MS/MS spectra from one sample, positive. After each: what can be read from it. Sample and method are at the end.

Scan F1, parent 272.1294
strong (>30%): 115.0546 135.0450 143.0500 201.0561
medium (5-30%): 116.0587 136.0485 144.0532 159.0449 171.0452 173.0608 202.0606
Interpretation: C16H17NO3, seen as [M+H]+. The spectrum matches Piperyline, O=C(C=CC=Cc1ccc2c(c1)OCO2)N1CCCC1 (MSI level 2). tR 7.7 min.

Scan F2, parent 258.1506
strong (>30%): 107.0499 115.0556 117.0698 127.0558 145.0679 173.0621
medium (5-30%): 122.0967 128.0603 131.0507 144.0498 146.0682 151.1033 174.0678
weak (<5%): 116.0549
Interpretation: Fragment formulas: 173.0621 C11H9O2+, 127.0558 C10H7+, 117.0698 C9H9+. The ion is C16H20NO2+. Estimated probability 1.00. tR 6.7 min.

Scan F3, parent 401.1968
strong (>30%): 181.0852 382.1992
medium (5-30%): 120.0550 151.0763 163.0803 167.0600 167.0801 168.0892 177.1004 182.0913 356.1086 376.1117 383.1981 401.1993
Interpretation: Unknown. tR 7.0 min.

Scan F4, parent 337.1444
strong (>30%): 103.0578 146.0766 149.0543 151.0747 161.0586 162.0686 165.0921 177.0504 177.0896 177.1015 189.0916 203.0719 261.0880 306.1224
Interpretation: No confident match or formula. tR 7.6 min.

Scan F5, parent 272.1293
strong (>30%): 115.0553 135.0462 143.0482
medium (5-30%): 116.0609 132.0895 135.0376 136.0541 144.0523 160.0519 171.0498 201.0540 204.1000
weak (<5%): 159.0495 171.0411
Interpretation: Fragment formulas: 135.0462 C8H7O2+, 115.0553 C9H7+. The ion is C16H18NO3+. Class: Benzodioxoles. Estimated probability 1.00. tR 7.6 min.

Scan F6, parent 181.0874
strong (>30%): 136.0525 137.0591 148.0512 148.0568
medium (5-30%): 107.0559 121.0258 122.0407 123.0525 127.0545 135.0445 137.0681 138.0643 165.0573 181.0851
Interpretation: No annotation. tR 7.0 min.

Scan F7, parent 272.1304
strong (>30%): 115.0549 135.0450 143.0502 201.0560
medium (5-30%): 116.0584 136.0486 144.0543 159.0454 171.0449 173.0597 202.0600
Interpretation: C16H17NO3, seen as [M+H]+. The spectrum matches Piperyline, O=C(C=CC=Cc1ccc2c(c1)OCO2)N1CCCC1 (MSI level 2). tR 7.4 min.

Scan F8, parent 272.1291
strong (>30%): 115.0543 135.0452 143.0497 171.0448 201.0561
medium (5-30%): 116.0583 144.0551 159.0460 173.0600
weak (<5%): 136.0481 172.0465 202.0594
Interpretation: [M+H]+ of Piperyline (C16H17NO3); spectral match. O=C(C=CC=Cc1ccc2c(c1)OCO2)N1CCCC1 Stereochemistry is not determined. tR 7.8 min.

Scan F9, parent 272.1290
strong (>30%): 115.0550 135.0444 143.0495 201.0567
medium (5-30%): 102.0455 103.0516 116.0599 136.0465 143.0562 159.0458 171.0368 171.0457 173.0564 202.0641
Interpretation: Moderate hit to Piperyline, c12cc(C=CC=CC(=O)N3CCCC3)ccc1OCO2; C16H17NO3 as [M+H]+. The formula is firmer than the structure. tR 7.7 min.

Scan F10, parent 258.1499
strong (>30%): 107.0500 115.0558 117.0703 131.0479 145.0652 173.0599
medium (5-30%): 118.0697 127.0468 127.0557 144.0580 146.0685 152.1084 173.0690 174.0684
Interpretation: Likely formula C16H19NO2 ([M+H]+, ion C16H20NO2+). Estimated probability 0.95. tR 7.3 min.
Candidates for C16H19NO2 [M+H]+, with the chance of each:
  Coumaperine, O=C(C=CC=Cc1ccc(O)cc1)N1CCCCC1 (40%)
  5-(3-hydroxyphenyl)-1-piperidin-1-ylpenta-2,4-dien-1-one, O=C(C=CC=Cc1cccc(O)c1)N1CCCCC1 (13%)
  not listed (47%)

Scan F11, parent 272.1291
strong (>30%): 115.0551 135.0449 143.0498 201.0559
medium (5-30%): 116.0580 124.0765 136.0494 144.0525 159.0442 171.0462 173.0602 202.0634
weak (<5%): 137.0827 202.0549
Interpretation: Level 2: Piperyline | C16H17NO3 | [M+H]+ | O=C(C=CC=Cc1ccc2c(c1)OCO2)N1CCCC1. tR 7.4 min.

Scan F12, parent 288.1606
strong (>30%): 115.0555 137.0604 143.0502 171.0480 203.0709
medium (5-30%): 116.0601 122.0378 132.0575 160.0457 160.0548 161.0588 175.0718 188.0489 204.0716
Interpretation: The ion is C17H22NO3+. Estimated probability 1.00. tR 6.9 min.

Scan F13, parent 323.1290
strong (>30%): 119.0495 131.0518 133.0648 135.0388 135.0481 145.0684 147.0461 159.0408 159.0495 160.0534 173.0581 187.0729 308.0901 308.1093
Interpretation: Unassigned. tR 7.5 min.

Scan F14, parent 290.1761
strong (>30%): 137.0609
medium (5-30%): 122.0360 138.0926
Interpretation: The ion is C17H24NO3+. Class: Phenols. Estimated probability 0.99. tR 6.7 min.

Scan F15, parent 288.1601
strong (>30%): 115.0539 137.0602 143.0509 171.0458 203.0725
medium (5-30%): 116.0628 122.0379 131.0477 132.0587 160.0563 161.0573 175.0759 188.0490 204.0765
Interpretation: The ion is C17H22NO3+. Estimated probability 1.00. tR 7.4 min.

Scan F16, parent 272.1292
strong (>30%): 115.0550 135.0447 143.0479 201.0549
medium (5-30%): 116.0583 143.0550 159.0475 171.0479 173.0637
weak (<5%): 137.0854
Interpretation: Level 2: Piperyline | C16H17NO3 | [M+H]+ | O=C(C=CC=Cc1ccc2c(c1)OCO2)N1CCCC1 No standard was run, so an isomer is possible. tR 7.5 min.

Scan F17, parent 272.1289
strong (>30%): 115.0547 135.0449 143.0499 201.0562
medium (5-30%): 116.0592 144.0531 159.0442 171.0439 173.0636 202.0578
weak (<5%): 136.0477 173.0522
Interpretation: Main product ions: 201.0562 C12H9O3+, 135.0449 C8H7O2+, 115.0547 C9H7+. [M+H]+, C16H17NO3, O=C(C=CC=Cc1ccc2c(c1)OCO2)N1CCCC1, Piperyline [level 2] A positional isomer or stereoisomer could give the same spectrum. tR 7.8 min.

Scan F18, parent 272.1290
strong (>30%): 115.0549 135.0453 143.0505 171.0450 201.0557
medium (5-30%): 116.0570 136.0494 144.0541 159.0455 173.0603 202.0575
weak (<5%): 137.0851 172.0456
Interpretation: [M+H]+ of Piperyline (C16H17NO3); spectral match. O=C(C=CC=Cc1ccc2c(c1)OCO2)N1CCCC1 A positional isomer or stereoisomer could give the same spectrum. tR 7.5 min.

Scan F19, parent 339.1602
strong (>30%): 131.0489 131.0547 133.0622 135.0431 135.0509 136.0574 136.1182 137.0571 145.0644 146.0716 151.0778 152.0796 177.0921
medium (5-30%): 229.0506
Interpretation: No annotation. tR 6.9 min.

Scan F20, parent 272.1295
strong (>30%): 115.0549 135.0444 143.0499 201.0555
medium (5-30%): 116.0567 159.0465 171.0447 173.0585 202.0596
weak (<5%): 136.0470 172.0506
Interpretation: Peaks explained: 201.0555 C12H9O3+, 143.0499 C10H7O+, 135.0444 C8H7O2+, 115.0549 C9H7+. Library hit: Piperyline; C16H17NO3; [M+H]+; O=C(C=CC=Cc1ccc2c(c1)OCO2)N1CCCC1. A positional isomer or stereoisomer could give the same spectrum. tR 7.8 min.

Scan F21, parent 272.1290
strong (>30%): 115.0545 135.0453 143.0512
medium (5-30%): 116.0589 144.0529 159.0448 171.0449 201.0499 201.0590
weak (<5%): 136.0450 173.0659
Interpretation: Main product ions: 171.0449 C11H7O2+, 159.0448 C10H7O2+, 143.0512 C10H7O+, 135.0453 C8H7O2+, 115.0545 C9H7+. Neutral formula C16H17NO3 ([M+H]+); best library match Piperyline, SMILES O=C(C=CC=Cc1ccc2c(c1)OCO2)N1CCCC1. Isomers are not excluded. tR 7.6 min.

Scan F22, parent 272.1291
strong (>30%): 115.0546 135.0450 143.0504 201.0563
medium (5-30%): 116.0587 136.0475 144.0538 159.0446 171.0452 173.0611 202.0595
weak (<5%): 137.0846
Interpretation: [M+H]+, C16H17NO3, O=C(C=CC=Cc1ccc2c(c1)OCO2)N1CCCC1, Piperyline [level 2]. tR 7.4 min.

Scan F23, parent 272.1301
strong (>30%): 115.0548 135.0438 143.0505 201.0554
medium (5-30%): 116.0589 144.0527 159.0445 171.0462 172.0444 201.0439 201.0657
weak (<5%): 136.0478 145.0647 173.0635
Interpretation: Formula C16H17NO3, ion [M+H]+. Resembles Piperyline (C(=O)(C=CC=Cc1ccc2c(c1)OCO2)N1CCCC1) but not peak for peak; possibly an isomer. tR 7.5 min.

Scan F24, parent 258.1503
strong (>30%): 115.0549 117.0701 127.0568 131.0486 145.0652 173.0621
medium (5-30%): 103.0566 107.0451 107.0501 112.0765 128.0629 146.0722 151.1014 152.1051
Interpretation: Likely formula C16H19NO2 ([M+H]+, ion C16H20NO2+). Estimated probability 0.93. tR 6.8 min.
Candidates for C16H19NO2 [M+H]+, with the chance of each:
  Coumaperine, O=C(C=CC=Cc1ccc(O)cc1)N1CCCCC1 (51%)
  5-(3-hydroxyphenyl)-1-piperidin-1-ylpenta-2,4-dien-1-one, O=C(C=CC=Cc1cccc(O)c1)N1CCCCC1 (5%)
  not listed (44%)

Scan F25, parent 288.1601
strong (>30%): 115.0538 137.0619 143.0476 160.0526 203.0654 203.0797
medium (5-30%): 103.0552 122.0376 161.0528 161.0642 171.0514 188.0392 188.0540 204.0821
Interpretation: The ion is C17H22NO3+. Estimated probability 0.98. tR 7.4 min.

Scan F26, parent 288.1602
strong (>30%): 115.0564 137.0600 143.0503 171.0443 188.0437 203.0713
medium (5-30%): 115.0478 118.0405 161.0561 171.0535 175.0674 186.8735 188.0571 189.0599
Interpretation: The ion is C17H22NO3+. Estimated probability 1.00. tR 6.9 min.

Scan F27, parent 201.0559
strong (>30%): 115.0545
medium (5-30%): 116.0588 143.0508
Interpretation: The ion is C12H9O3+. Possibly formed in the source. Estimated probability 1.00. tR 7.8 min.

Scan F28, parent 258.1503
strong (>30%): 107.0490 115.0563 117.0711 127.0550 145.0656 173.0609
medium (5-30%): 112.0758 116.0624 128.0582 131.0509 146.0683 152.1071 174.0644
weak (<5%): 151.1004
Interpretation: The ion is C16H20NO2+. Estimated probability 1.00. tR 6.7 min.

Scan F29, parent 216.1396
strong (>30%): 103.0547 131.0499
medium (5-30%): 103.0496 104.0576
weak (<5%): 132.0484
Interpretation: The ion is C14H18NO+. Class: Cinnamic acids and derivatives. Estimated probability 1.00. tR 7.7 min.

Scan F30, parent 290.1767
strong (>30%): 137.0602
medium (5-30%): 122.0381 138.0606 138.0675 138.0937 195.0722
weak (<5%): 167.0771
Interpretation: The ion is C17H24NO3+. Estimated probability 0.99. tR 6.7 min.

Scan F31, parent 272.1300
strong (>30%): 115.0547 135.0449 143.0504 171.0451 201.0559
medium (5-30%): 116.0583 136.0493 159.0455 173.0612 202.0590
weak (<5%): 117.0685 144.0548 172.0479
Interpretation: C16H17NO3, seen as [M+H]+. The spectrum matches Piperyline, O=C(C=CC=Cc1ccc2c(c1)OCO2)N1CCCC1 (MSI level 2). tR 7.4 min.

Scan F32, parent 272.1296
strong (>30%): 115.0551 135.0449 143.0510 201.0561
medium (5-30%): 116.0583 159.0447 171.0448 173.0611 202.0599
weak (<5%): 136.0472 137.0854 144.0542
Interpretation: Losses: C4H9N (pyrrolidine) to 201.0561. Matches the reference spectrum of Piperyline. Formula C16H17NO3, ion [M+H]+, structure O=C(C=CC=Cc1ccc2c(c1)OCO2)N1CCCC1. tR 7.6 min.

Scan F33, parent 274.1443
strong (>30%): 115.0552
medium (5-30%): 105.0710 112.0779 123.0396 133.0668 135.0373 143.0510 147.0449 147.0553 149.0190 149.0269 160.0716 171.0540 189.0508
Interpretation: Fragment formulas: 147.0449 C9H7O2+, 143.0510 C10H7O+, 115.0552 C9H7+. Likely formula C16H19NO3 ([M+H]+, ion C16H20NO3+). Estimated probability 0.90. tR 6.3 min.

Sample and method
Organism or sample type: Piper nigrum
Acquired on: Xevo G2 Q-Tof
Run details: extract: methanol; material: plant fruit; method: positive ion mode, C18, Xevo G2 Q-TOF
Dataset: LC-MS/MS data from 337 Medicinal Plants listed in Korean Pharmacopeia
